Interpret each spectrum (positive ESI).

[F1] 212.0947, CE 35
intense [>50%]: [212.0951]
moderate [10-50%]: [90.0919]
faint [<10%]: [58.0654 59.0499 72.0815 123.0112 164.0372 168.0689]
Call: Composition C7H18NO4S+; not identified further. Class: Organic sulfonic acids and derivatives. Elutes at 5.1 min.
Peak assignments: 58.0654: C3H8N+; 59.0499: C3H7O+; 72.0815: C4H10N+; 90.0919: C4H12NO+; 123.0112: C3H7O3S+ (C4H11NO lost); 164.0372: C5H10NO3S+ (C2H8O lost); 168.0689: C5H14NO3S+ (C2H4O lost); 212.0951: C7H18NO4S+ (precursor)

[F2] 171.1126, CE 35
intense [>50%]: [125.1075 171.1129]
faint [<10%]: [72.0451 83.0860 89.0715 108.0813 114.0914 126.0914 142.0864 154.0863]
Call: Composition C8H15N2O2+; not identified further. Elutes at 5.1 min.
Peak assignments: 72.0451: C3H6NO+ (C5H9NO lost); 83.0860: C6H11+ (C2H4N2O2 lost); 89.0715: C3H9N2O+ (C5H6O lost); 108.0813: C7H10N+ (CH5NO2 lost); 114.0914: C6H12NO+ (C2H3NO lost); 125.1075: C7H13N2+ (CH2O2 lost); 126.0914: C7H12NO+ (CH3NO lost); 142.0864: C7H12NO2+ (CH3N lost); 154.0863: C8H12NO2+ (NH3 lost); 171.1129: C8H15N2O2+ (precursor)

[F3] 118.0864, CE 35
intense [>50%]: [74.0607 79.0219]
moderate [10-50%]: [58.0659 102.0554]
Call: Composition C5H12NO2+; not identified further. Elutes at 5.3 min.
Peak assignments: 58.0659: C3H8N+ (C2H4O2 lost); 74.0607: C3H8NO+ (C2H4O lost); 102.0554: C4H8NO2+ (CH4 lost)

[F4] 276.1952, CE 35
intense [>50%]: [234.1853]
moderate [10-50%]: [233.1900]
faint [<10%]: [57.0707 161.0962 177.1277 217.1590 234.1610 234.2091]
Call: Composition C17H26NO2+; not identified further. Elutes at 5.3 min.
Peak assignments: 57.0707: C4H9+; 161.0962: C11H13O+; 177.1277: C12H17O+ (C5H9NO lost); 233.1900: C16H25O+ (HNCO lost); 234.1853: C15H24NO+ (C2H2O lost)

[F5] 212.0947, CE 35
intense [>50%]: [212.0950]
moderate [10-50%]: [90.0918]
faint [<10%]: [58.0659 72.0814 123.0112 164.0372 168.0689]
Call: Composition C7H18NO4S+; not identified further. Class: Organic sulfonic acids and derivatives. Elutes at 5.5 min.
Peak assignments: 58.0659: C3H8N+; 72.0814: C4H10N+; 90.0918: C4H12NO+; 123.0112: C3H7O3S+ (C4H11NO lost); 168.0689: C5H14NO3S+ (C2H4O lost); 212.0950: C7H18NO4S+ (precursor)

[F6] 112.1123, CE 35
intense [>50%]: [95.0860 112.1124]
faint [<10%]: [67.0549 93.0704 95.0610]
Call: Composition C7H14N+; not identified further. Elutes at 5.5 min.
Peak assignments: 67.0549: C5H7+ (C2H7N lost); 95.0860: C7H11+ (NH3 lost); 112.1124: C7H14N+ (precursor)

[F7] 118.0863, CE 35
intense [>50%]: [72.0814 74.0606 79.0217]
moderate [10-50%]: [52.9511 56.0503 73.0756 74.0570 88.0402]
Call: Composition C5H12NO2+; not identified further. Elutes at 5.7 min.
Peak assignments: 56.0503: C3H6N+ (C2H6O2 lost); 72.0814: C4H10N+ (CH2O2 lost); 74.0606: C3H8NO+ (C2H4O lost); 88.0402: C3H6NO2+ (C2H6 lost)

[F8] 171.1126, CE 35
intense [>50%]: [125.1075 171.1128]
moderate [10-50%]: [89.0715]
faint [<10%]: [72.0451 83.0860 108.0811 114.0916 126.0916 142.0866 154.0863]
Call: Composition C8H15N2O2+; not identified further. Elutes at 5.7 min.
Peak assignments: 72.0451: C3H6NO+ (C5H9NO lost); 89.0715: C3H9N2O+ (C5H6O lost); 108.0811: C7H10N+ (CH5NO2 lost); 114.0916: C6H12NO+ (C2H3NO lost); 125.1075: C7H13N2+ (CH2O2 lost); 126.0916: C7H12NO+ (CH3NO lost); 142.0866: C7H12NO2+ (CH3N lost); 154.0863: C8H12NO2+ (NH3 lost); 171.1128: C8H15N2O2+ (precursor)

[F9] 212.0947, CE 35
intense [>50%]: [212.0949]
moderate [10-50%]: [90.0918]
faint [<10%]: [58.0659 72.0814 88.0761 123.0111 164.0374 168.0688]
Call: Composition C7H18NO4S+; not identified further. Class: Organic sulfonic acids and derivatives. Elutes at 5.9 min.
Peak assignments: 58.0659: C3H8N+; 72.0814: C4H10N+; 88.0761: C4H10NO+; 90.0918: C4H12NO+; 123.0111: C3H7O3S+ (C4H11NO lost); 164.0374: C5H10NO3S+ (C2H8O lost); 168.0688: C5H14NO3S+ (C2H4O lost); 212.0949: C7H18NO4S+ (precursor)

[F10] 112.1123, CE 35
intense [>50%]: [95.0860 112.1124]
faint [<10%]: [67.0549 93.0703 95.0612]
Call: Composition C7H14N+; not identified further. Elutes at 5.9 min.
Peak assignments: 67.0549: C5H7+ (C2H7N lost); 95.0860: C7H11+ (NH3 lost); 112.1124: C7H14N+ (precursor)

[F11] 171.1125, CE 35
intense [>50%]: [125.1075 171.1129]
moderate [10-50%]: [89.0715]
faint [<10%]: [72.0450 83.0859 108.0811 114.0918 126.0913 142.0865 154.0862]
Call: Composition C8H15N2O2+; not identified further. Elutes at 6.1 min.
Peak assignments: 72.0450: C3H6NO+ (C5H9NO lost); 83.0859: C6H11+ (C2H4N2O2 lost); 89.0715: C3H9N2O+ (C5H6O lost); 108.0811: C7H10N+ (CH5NO2 lost); 114.0918: C6H12NO+ (C2H3NO lost); 125.1075: C7H13N2+ (CH2O2 lost); 126.0913: C7H12NO+ (CH3NO lost); 142.0865: C7H12NO2+ (CH3N lost); 154.0862: C8H12NO2+ (NH3 lost); 171.1129: C8H15N2O2+ (precursor)

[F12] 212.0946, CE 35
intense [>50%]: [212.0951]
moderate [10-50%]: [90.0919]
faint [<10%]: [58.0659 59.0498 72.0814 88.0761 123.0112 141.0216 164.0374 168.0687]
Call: Composition C7H18NO4S+; not identified further. Class: Organic sulfonic acids and derivatives. Elutes at 6.2 min.
Peak assignments: 58.0659: C3H8N+; 72.0814: C4H10N+; 90.0919: C4H12NO+; 123.0112: C3H7O3S+ (C4H11NO lost); 141.0216: C3H9O4S+ (C4H9N lost); 164.0374: C5H10NO3S+ (C2H8O lost); 168.0687: C5H14NO3S+ (C2H4O lost); 212.0951: C7H18NO4S+ (precursor)

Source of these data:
Sample origin: Mus musculus
MS platform: Thermo Q Exactive Orbitrap
Material: placenta
Method: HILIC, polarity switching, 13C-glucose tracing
Genotype: wild type
This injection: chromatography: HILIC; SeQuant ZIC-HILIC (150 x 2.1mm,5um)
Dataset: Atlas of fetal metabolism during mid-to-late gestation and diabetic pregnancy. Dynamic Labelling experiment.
